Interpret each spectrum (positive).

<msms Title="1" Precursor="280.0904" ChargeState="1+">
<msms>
  <p mz="117.058" intensity="79" label="C8H7N+•"/>
  <p mz="118.062" intensity="9"/>
  <p mz="133.077" intensity="2"/>
  <p mz="135.080" intensity="2"/>
  <p mz="136.022" intensity="16" label="C7H6NS+ loss of C9H8N2"/>
  <p mz="137.060" intensity="4"/>
  <p mz="148.020" intensity="3"/>
  <p mz="163.032" intensity="100" label="C8H7N2S+ loss of C8H7N"/>
  <p mz="164.038" intensity="31"/>
  <p mz="165.032" intensity="5"/>
  <p mz="247.111" intensity="9"/>
  <p mz="248.112" intensity="4"/>
  <p mz="259.109" intensity="2"/>
  <p mz="260.117" intensity="3"/>
  <p mz="280.089" intensity="39" label="precursor"/>
</msms>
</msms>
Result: Ion C16H14N3S+, likely [M+H]+ of C16H13N3S; structure open. Class: Thioethers. (p = 0.96). It comes off at 253 s.

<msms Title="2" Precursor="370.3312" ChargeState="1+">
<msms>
  <p mz="67.057" intensity="21"/>
  <p mz="69.071" intensity="20"/>
  <p mz="83.086" intensity="27" label="C6H11+"/>
  <p mz="91.054" intensity="27" label="C7H7+"/>
  <p mz="93.070" intensity="28" label="C7H9+"/>
  <p mz="95.086" intensity="100" label="C7H11+"/>
  <p mz="97.101" intensity="31" label="C7H13+"/>
  <p mz="107.084" intensity="32"/>
  <p mz="109.065" intensity="25" label="C7H9O+"/>
  <p mz="109.102" intensity="88" label="C8H13+"/>
  <p mz="121.102" intensity="75" label="C9H13+"/>
  <p mz="123.116" intensity="33"/>
  <p mz="133.099" intensity="30"/>
  <p mz="135.116" intensity="51"/>
  <p mz="137.132" intensity="30" label="C10H17+"/>
  <p mz="147.118" intensity="27"/>
  <p mz="161.135" intensity="41"/>
  <p mz="163.148" intensity="24" label="C12H19+"/>
  <p mz="175.149" intensity="20" label="C13H19+ loss of C9H25NO3"/>
  <p mz="317.280" intensity="22"/>
  <p mz="333.276" intensity="25"/>
  <p mz="335.292" intensity="25"/>
</msms>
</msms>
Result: Ion formula C22H44NO3+; adduct and structure open. (p = 1.00). It comes off at 415 s.

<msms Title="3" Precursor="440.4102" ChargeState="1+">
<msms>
  <p mz="85.066" intensity="4"/>
  <p mz="95.086" intensity="5" label="C7H11+"/>
  <p mz="102.092" intensity="17" label="C5H12NO+"/>
  <p mz="121.064" intensity="6"/>
  <p mz="123.044" intensity="5" label="C7H7O2+"/>
  <p mz="123.118" intensity="9"/>
  <p mz="147.118" intensity="4"/>
  <p mz="177.087" intensity="4"/>
  <p mz="197.080" intensity="4"/>
  <p mz="237.109" intensity="5"/>
  <p mz="264.263" intensity="4"/>
  <p mz="283.263" intensity="59" label="C18H35O2+ loss of C9H19NO"/>
  <p mz="284.268" intensity="13"/>
  <p mz="300.289" intensity="24" label="C18H38NO2+ loss of C9H16O"/>
  <p mz="301.293" intensity="7"/>
  <p mz="339.224" intensity="4"/>
  <p mz="340.322" intensity="100" label="C21H42NO2+ loss of C6H12O"/>
  <p mz="341.324" intensity="24"/>
  <p mz="342.328" intensity="4"/>
  <p mz="385.175" intensity="4"/>
  <p mz="415.173" intensity="4"/>
  <p mz="440.414" intensity="38" label="precursor"/>
</msms>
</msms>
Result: Ion C27H54NO3+, likely [M+H]+ of C27H53NO3; structure open. (p = 0.92). It comes off at 438 s.
Possible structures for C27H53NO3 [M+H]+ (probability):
- 0.20 CCCCCCCCCCCCCCCC(=O)OCCN1C(C)(C)CC(O)CC1(C)C (in silico)
- 0.80 other

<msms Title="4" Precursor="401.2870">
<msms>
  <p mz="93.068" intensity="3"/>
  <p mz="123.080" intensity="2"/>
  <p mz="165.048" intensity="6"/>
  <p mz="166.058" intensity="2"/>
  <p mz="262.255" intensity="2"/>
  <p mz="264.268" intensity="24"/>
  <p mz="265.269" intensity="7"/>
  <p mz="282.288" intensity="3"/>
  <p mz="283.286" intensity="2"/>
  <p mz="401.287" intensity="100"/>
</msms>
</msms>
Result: No confident match or formula. It comes off at 376 s.

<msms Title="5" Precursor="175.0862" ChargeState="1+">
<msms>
  <p mz="90.905" intensity="3"/>
  <p mz="103.054" intensity="13" label="C8H7+ loss of C2H4N2O"/>
  <p mz="128.050" intensity="3"/>
  <p mz="130.065" intensity="100" label="C9H8N+ loss of CH3NO"/>
  <p mz="131.068" intensity="13"/>
</msms>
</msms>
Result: Ion C10H11N2O+, likely [M+H]+ of C10H10N2O; structure open. Class: Indoles and derivatives. (p = 0.98). It comes off at 158 s.
Possible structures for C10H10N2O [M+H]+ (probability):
- 0.32 indole-3-acetamide, NC(=O)Cc1c[nH]c2ccccc12
- 0.07 N-(1H-indol-3-ylmethyl)formamide, O=CNCc1c[nH]c2ccccc12
- 0.61 other

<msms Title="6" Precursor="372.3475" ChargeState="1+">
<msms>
  <p mz="81.071" intensity="45" label="C6H9+"/>
  <p mz="83.085" intensity="32" label="C6H11+"/>
  <p mz="95.086" intensity="100" label="C7H11+"/>
  <p mz="97.102" intensity="50" label="C7H13+"/>
  <p mz="109.102" intensity="48" label="C8H13+"/>
  <p mz="111.119" intensity="19"/>
  <p mz="119.087" intensity="17" label="C9H11+"/>
  <p mz="121.101" intensity="25" label="C9H13+"/>
  <p mz="123.119" intensity="28"/>
  <p mz="133.102" intensity="30"/>
  <p mz="135.117" intensity="23" label="C10H15+"/>
  <p mz="137.133" intensity="33" label="C10H17+"/>
  <p mz="141.129" intensity="34"/>
  <p mz="147.117" intensity="26" label="C11H15+"/>
  <p mz="149.135" intensity="27"/>
  <p mz="155.145" intensity="22"/>
  <p mz="161.132" intensity="28" label="C12H17+"/>
  <p mz="163.148" intensity="23" label="C12H19+"/>
  <p mz="175.149" intensity="16" label="C13H19+ loss of C9H27NO3"/>
  <p mz="189.164" intensity="17" label="C14H21+ loss of C8H25NO3"/>
  <p mz="309.316" intensity="18" label="C21H41O+ loss of CH5NO2"/>
  <p mz="319.301" intensity="31" label="C22H39O+ loss of 2 H2O + NH3"/>
</msms>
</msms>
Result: Ion formula C22H46NO3+; adduct and structure open. (p = 1.00). It comes off at 410 s.

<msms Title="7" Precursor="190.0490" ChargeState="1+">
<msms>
  <p mz="89.038" intensity="10" label="C7H5+ loss of C3H3NO3"/>
  <p mz="116.049" intensity="72" label="C8H6N+ loss of C2H2O3"/>
  <p mz="144.045" intensity="100" label="C9H6NO+ loss of CH2O2"/>
  <p mz="145.050" intensity="27"/>
  <p mz="145.076" intensity="12"/>
  <p mz="150.972" intensity="5"/>
  <p mz="162.054" intensity="44" label="C9H8NO2+ loss of CO"/>
</msms>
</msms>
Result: Ion C10H8NO3+, likely [M+H]+ of C10H7NO3; structure open. Class: Quinolines and derivatives. (p = 0.92). It comes off at 205 s.
Possible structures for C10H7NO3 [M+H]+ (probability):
- 0.38 Kynurenic acid, O=C(O)c1cc(=O)c2ccccc2[nH]1
- 0.05 8-hydroxy-2-quinolinecarboxylic acid, O=C(O)c1ccc2cccc(O)c2n1
- 0.57 other

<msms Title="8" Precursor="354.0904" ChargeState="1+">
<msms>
  <p mz="119.061" intensity="3"/>
  <p mz="136.022" intensity="6" label="C7H6NS+"/>
  <p mz="163.033" intensity="100" label="C8H7N2S+ loss of C10H9NO3"/>
  <p mz="164.036" intensity="13"/>
  <p mz="165.028" intensity="4"/>
  <p mz="165.048" intensity="5"/>
  <p mz="189.048" intensity="5" label="C10H9N2S+ loss of C8H7NO3"/>
  <p mz="232.100" intensity="2"/>
  <p mz="233.107" intensity="22" label="C16H13N2+ loss of C2H3NO3S"/>
  <p mz="234.114" intensity="7"/>
  <p mz="258.101" intensity="5"/>
  <p mz="259.109" intensity="8"/>
  <p mz="260.112" intensity="3"/>
  <p mz="276.057" intensity="14" label="C13H12N2O3S+•"/>
  <p mz="277.067" intensity="8"/>
  <p mz="290.075" intensity="12" label="C17H12N3S+ loss of CH2O2 + H2O"/>
  <p mz="291.076" intensity="2"/>
  <p mz="292.090" intensity="39" label="C17H14N3S+ loss of CH2O3"/>
  <p mz="293.092" intensity="6"/>
  <p mz="294.091" intensity="2"/>
  <p mz="308.084" intensity="5"/>
  <p mz="336.077" intensity="3"/>
</msms>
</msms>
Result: Best ion formula, uncertain: C18H16N3O3S+. (p = 0.77). It comes off at 266 s.

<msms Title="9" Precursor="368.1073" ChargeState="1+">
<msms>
  <p mz="106.064" intensity="2"/>
  <p mz="116.983" intensity="2"/>
  <p mz="117.057" intensity="4"/>
  <p mz="123.119" intensity="2"/>
  <p mz="132.082" intensity="7"/>
  <p mz="134.060" intensity="2"/>
  <p mz="142.064" intensity="2"/>
  <p mz="144.045" intensity="4"/>
  <p mz="145.053" intensity="45"/>
  <p mz="146.058" intensity="8"/>
  <p mz="160.075" intensity="52" label="C10H10NO+"/>
  <p mz="161.080" intensity="5"/>
  <p mz="162.055" intensity="55"/>
  <p mz="163.059" intensity="7"/>
  <p mz="164.037" intensity="3"/>
  <p mz="165.048" intensity="100"/>
  <p mz="166.052" intensity="12"/>
  <p mz="167.043" intensity="9"/>
  <p mz="172.039" intensity="7"/>
  <p mz="189.048" intensity="3"/>
  <p mz="204.065" intensity="9" label="C11H10NO3+ loss of C5H9FN2OS"/>
</msms>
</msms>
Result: Formula only (level 4): C16H18FN3O4S, [M+H]+. It comes off at 254 s.

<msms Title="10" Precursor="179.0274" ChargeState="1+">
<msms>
  <p mz="77.039" intensity="9" label="C6H5+ loss of C2H2N2OS"/>
  <p mz="80.050" intensity="7" label="C5H6N+ loss of C3HNOS"/>
  <p mz="91.042" intensity="7"/>
  <p mz="92.051" intensity="6"/>
  <p mz="95.052" intensity="5"/>
  <p mz="97.010" intensity="5" label="C5H5S+ loss of C3H2N2O"/>
  <p mz="103.042" intensity="7"/>
  <p mz="104.050" intensity="45" label="C7H6N+ loss of CHNOS"/>
  <p mz="105.053" intensity="6"/>
  <p mz="120.044" intensity="11" label="C7H6NO+ loss of CHNS"/>
  <p mz="124.022" intensity="11" label="C6H6NS+ loss of C2HNO"/>
  <p mz="131.061" intensity="28" label="C8H7N2+ loss of OS"/>
  <p mz="135.055" intensity="8" label="C7H7N2O+ loss of CS"/>
  <p mz="147.055" intensity="24" label="C8H7N2O+ loss of S"/>
  <p mz="149.017" intensity="27" label="C7H5N2S+ loss of CH2O"/>
  <p mz="150.024" intensity="5"/>
  <p mz="151.032" intensity="100" label="C7H7N2S+ loss of CO"/>
  <p mz="152.019" intensity="10"/>
  <p mz="152.033" intensity="17"/>
  <p mz="163.032" intensity="12"/>
  <p mz="164.038" intensity="9"/>
  <p mz="179.027" intensity="15" label="precursor"/>
</msms>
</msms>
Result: Best ion formula, uncertain: C8H7N2OS+. (p = 0.59). It comes off at 161 s.

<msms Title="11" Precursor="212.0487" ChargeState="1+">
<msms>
  <p mz="84.958" intensity="5"/>
  <p mz="91.054" intensity="9" label="C7H7+ loss of CH3N3O2S"/>
  <p mz="92.050" intensity="7" label="C6H6N+ loss of C2H4N2O2S"/>
  <p mz="95.048" intensity="4"/>
  <p mz="104.050" intensity="84" label="C7H6N+ loss of CH4N2O2S"/>
  <p mz="105.052" intensity="9"/>
  <p mz="120.044" intensity="10" label="C7H6NO+ loss of CH4N2OS"/>
  <p mz="131.060" intensity="100" label="C8H7N2+ loss of H3NO2S"/>
  <p mz="132.064" intensity="8"/>
  <p mz="147.056" intensity="46" label="C8H7N2O+ loss of H3NOS"/>
  <p mz="149.018" intensity="6"/>
  <p mz="149.939" intensity="5"/>
  <p mz="151.035" intensity="5"/>
  <p mz="167.063" intensity="4"/>
  <p mz="212.049" intensity="10" label="precursor"/>
</msms>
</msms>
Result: Ion C8H10N3O2S+, likely [M+H]+ of C8H9N3O2S; structure open. (p = 0.96). It comes off at 186 s.
Possible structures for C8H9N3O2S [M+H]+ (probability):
- 0.15 Cc1ccc2nc(S(N)(=O)=O)[nH]c2c1 (in silico)
- 0.07 2-amino-1H-indole-3-sulfonamide, Nc1[nH]c2ccccc2c1S(N)(=O)=O
- 0.05 4-methyl-1H-benzimidazole-2-sulfonamide, Cc1cccc2[nH]c(S(N)(=O)=O)nc12
- 0.73 other

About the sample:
Sample origin: Ceratotherium simum simum
MS platform: maXis
Preparation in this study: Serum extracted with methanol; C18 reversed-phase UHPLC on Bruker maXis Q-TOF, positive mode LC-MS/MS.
Extract: methanol
Material: serum
Treatment: digested
Dataset: SD Zoo - Rhino serum - 2020
Repository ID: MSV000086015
